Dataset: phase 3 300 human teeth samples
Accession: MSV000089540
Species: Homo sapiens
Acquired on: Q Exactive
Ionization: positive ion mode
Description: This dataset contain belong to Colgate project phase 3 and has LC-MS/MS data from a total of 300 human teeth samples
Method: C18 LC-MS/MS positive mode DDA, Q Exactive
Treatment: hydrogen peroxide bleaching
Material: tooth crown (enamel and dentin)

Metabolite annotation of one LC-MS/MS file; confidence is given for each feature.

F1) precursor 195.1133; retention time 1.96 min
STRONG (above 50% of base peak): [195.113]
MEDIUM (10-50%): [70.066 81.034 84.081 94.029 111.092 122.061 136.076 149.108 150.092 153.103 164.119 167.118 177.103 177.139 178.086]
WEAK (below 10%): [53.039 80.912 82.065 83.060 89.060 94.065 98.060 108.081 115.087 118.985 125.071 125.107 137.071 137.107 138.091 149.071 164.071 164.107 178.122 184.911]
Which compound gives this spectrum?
C10H15N2O2+; most likely C10H14N2O2 as [M+H]+. No structure assigned. Confidence 0.84.
Annotated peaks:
- 53.039: C4H5+
- 70.066: C4H8N+
- 81.034: C5H5O+
- 82.065: C5H8N+
- 83.060: C4H7N2+
- 84.081: C5H10N+
- 94.029: C5H4NO+
- 94.065: C6H8N+
- 98.060: C5H8NO+ loss of C5H7NO
- 108.081: C7H10N+ loss of C3H5NO2
- 111.092: C6H11N2+ loss of C4H4O2
- 115.087: C5H11N2O+ loss of C5H4O
- 122.061: C7H8NO+ loss of C3H7NO
- 125.071: C6H9N2O+ loss of C4H6O
- 125.107: C7H13N2+ loss of C3H2O2
- 136.076: C8H10NO+ loss of C2H5NO
- 137.071: C7H9N2O+ loss of C3H6O
- 137.107: C8H13N2+ loss of C2H2O2
- 138.091: C8H12NO+ loss of C2H3NO
- 149.071: C8H9N2O+ loss of C2H6O
- 149.108: C9H13N2+ loss of CH2O2
- 150.092: C9H12NO+ loss of CH3NO
- 153.103: C8H13N2O+ loss of C2H2O
- 164.071: C9H10NO2+ loss of CH5N
- 167.118: C9H15N2O+ loss of CO
- 177.103: C10H13N2O+ loss of H2O
- 178.086: C10H12NO2+ loss of NH3
- 195.113: precursor

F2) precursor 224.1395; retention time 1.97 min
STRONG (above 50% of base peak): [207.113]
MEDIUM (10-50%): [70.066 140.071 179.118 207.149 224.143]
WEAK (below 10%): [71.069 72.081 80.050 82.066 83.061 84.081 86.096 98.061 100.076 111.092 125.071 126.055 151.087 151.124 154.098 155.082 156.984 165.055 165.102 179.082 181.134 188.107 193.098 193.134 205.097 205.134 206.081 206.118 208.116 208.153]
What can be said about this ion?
The ion is C11H18N3O2+. Confidence 0.99.
Annotated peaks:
- 70.066: C4H8N+
- 72.081: C4H10N+
- 82.066: C5H8N+
- 83.061: C4H7N2+
- 84.081: C5H10N+
- 86.096: C5H12N+
- 140.071: C7H10NO2+ loss of C4H8N2
- 165.102: C9H13N2O+ loss of C2H5NO
- 179.118: C10H15N2O+ loss of CH3NO
- 181.134: C10H17N2O+ loss of HNCO
- 207.113: C11H15N2O2+ loss of NH3

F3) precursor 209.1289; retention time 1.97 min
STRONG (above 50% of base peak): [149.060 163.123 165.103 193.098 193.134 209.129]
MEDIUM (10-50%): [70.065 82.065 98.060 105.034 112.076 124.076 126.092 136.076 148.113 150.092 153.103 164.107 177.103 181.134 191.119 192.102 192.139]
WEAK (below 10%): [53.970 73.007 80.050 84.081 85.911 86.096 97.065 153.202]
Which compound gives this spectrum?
The ion is C11H17N2O2+. Confidence 0.97.
Annotated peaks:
- 70.065: C4H8N+
- 80.050: C5H6N+
- 82.065: C5H8N+
- 84.081: C5H10N+
- 86.096: C5H12N+
- 97.065: C6H9O+
- 98.060: C5H8NO+
- 105.034: C7H5O+
- 112.076: C6H10NO+ loss of C5H7NO
- 124.076: C7H10NO+ loss of C4H7NO
- 126.092: C7H12NO+ loss of C4H5NO
- 136.076: C8H10NO+ loss of C3H7NO
- 148.113: C10H14N+ loss of CH3NO2
- 149.060: C9H9O2+ loss of C2H8N2
- 150.092: C9H12NO+ loss of C2H5NO
- 153.103: C8H13N2O+ loss of C3H4O
- 163.123: C10H15N2+ loss of CH2O2
- 164.107: C10H14NO+ loss of CH3NO
- 165.103: C9H13N2O+ loss of C2H4O
- 177.103: C10H13N2O+ loss of CH4O
- 181.134: C10H17N2O+ loss of CO
- 191.119: C11H15N2O+ loss of H2O
- 192.102: C11H14NO2+ loss of NH3
- 193.098: C10H13N2O2+ loss of CH4
- 209.129: precursor
